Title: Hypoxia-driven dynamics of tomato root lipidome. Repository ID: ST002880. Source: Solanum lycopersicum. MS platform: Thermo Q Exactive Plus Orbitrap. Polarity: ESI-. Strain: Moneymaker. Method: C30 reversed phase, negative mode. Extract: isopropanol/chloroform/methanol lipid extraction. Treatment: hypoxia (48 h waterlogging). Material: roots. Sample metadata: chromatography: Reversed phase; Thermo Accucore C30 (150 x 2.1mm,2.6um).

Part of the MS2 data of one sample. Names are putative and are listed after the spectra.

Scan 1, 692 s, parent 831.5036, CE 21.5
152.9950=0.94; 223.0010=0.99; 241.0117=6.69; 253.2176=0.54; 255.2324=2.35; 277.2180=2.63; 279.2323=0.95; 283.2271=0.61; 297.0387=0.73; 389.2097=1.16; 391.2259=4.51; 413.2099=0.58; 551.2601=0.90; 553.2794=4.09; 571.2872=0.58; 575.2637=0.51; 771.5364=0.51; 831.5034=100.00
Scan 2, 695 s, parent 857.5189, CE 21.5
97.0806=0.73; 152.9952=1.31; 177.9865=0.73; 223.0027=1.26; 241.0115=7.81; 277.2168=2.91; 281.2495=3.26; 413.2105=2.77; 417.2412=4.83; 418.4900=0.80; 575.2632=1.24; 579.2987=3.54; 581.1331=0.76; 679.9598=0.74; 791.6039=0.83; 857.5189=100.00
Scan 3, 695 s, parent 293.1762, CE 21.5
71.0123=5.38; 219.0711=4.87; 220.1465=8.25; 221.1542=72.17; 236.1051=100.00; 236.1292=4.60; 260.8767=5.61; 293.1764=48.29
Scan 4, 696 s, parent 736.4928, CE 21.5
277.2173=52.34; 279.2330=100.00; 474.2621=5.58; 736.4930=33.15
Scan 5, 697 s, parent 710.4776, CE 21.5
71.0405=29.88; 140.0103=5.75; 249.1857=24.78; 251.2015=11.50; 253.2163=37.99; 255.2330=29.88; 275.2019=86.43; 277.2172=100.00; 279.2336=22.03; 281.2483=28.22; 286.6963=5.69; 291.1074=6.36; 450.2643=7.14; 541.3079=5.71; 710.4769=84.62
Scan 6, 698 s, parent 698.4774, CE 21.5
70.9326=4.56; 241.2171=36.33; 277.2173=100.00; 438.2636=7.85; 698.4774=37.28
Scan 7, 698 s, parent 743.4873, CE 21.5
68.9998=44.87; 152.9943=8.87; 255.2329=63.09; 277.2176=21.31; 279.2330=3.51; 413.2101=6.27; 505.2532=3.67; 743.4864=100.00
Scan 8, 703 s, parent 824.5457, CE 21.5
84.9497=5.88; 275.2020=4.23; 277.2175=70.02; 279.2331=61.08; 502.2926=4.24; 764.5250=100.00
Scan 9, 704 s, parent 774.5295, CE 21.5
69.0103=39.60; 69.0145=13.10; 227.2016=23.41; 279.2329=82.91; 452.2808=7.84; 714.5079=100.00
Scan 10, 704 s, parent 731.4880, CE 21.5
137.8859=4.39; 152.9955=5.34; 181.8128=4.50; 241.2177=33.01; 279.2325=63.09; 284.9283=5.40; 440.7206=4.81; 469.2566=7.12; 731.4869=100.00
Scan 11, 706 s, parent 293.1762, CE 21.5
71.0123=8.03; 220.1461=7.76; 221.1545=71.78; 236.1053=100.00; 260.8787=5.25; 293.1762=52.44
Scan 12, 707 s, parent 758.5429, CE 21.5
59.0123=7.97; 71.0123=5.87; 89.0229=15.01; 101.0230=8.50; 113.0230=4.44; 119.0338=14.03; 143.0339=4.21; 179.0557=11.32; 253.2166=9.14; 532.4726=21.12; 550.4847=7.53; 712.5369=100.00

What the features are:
1 (831.5036): Level 3: PI 16:0_18:3 | C43H77O13P | [M-H]-.
Fragment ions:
831.5034 C43H76O13P- (precursor)
575.2637 C27H44O11P-
571.2872 C25H48O12P-
553.2794 C25H46O11P-
413.2099 C21H34O6P-
391.2259 C19H36O6P-
389.2097 C19H34O6P-
297.0387 C9H14O9P-
283.2271 C17H31O3-
279.2323 C18H31O2-
277.2180 C18H29O2-
255.2324 C16H31O2-
253.2176 C16H29O2-
241.0117 C6H10O8P-
223.0010 C6H8O7P-
152.9950 C3H6O5P-
2 (857.5189): phosphatidylinositol; PI 18:1_18:3; C45H79O13P; [M-H]-.
Fragment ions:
857.5189 C45H78O13P- (precursor)
575.2632 C27H44O11P-
417.2412 C21H38O6P-
413.2105 C21H34O6P-
281.2495 C18H33O2-
277.2168 C18H29O2-
241.0115 C6H10O8P-
152.9952 C3H6O5P-
3 (293.1762): C17H25O4-; most likely C17H26O4 as [M-H]-. No structure assigned.
Fragment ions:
293.1764 C17H25O4- (precursor)
236.1051 C13H16O4-•
221.1542 C14H21O2- (C3H4O2 lost)
Ranked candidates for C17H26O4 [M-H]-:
CC(C)(C)C1=CC(O)(CCC(=O)O)C=C(C(C)(C)C)C1=O, p=0.37
CCOC(=O)C1=CC(O)(C(C)(C)C)C(=O)C(C(C)(C)C)=C1, p=0.04
(3,5-ditert-butyl-4-hydroxyphenyl) 3-hydroxypropanoate, CC(C)(C)c1cc(OC(=O)CCO)cc(C(C)(C)C)c1O, p=0.04
something else, p=0.55
4 (736.4928): Lipid: PE 18:2_18:3 (C41H72NO8P, [M-H]-).
Fragment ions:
736.4930 C41H71NO8P- (precursor)
474.2621 C23H41NO7P-
279.2330 C18H31O2-
277.2173 C18H29O2-
5 (710.4776): phosphatidylethanolamine; PE 34:4; C39H70NO8P; [M-H]-. Sum composition; the individual chains are not resolved.
Fragment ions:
710.4769 C39H69NO8P- (precursor)
281.2483 C18H33O2-
279.2336 C18H31O2-
277.2172 C18H29O2-
275.2019 C18H27O2-
255.2330 C16H31O2-
253.2163 C16H29O2-
251.2015 C16H27O2-
249.1857 C16H25O2-
6 (698.4774): Best ion formula, uncertain: C38H69NO8P-.
Fragment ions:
698.4774 C38H69NO8P- (precursor)
438.2636 C20H41NO7P-
277.2173 C18H29O2-
241.2171 C15H29O2-
7 (743.4873): Best ion formula, uncertain: C40H72O10P-.
Fragment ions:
743.4864 C40H72O10P- (precursor)
413.2101 C21H34O6P-
279.2330 C18H31O2-
277.2176 C18H29O2-
255.2329 C16H31O2-
8 (824.5457): PC 18:2_18:3, C44H78NO8P, [M+HCOO]-; phosphatidylcholine by its class-specific fragments.
Fragment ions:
764.5250 C43H75NO8P- (C2H4O2 lost)
502.2926 C25H45NO7P-
279.2331 C18H31O2-
277.2175 C18H29O2-
275.2020 C18H27O2-
9 (774.5295): Lipid: PC 14:0_18:2 (C40H76NO8P, [M+HCOO]-).
Fragment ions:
714.5079 C39H73NO8P- (C2H4O2 lost)
279.2329 C18H31O2-
227.2016 C14H27O2-
10 (731.4880): Lipid: PG 15:0_18:2 (C39H73O10P, [M-H]-).
Fragment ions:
731.4869 C39H72O10P- (precursor)
469.2566 C21H42O9P-
279.2325 C18H31O2-
241.2177 C15H29O2-
152.9955 C3H6O5P-
11 (293.1762): C17H25O4-; most likely C17H26O4 as [M-H]-. No structure assigned. Confidence 0.99.
Fragment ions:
293.1762 C17H25O4- (precursor)
236.1053 C13H16O4-•
221.1545 C14H21O2- (C3H4O2 lost)
Ranked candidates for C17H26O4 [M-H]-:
CC(C)(C)C1=CC(O)(CCC(=O)O)C=C(C(C)(C)C)C1=O, p=0.37
CCOC(=O)C1=CC(O)(C(C)(C)C)C(=O)C(C(C)(C)C)=C1, p=0.04
(3,5-ditert-butyl-4-hydroxyphenyl) 3-hydroxypropanoate, CC(C)(C)c1cc(OC(=O)CCO)cc(C(C)(C)C)c1O, p=0.04
something else, p=0.55
12 (758.5429): Composition C41H76NO11-; not identified further.
Fragment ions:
712.5369 C40H74NO9- (CH2O2 lost)
550.4847 C34H64NO4-
532.4726 C34H62NO3-
253.2166 C16H29O2-
179.0557 C6H11O6-
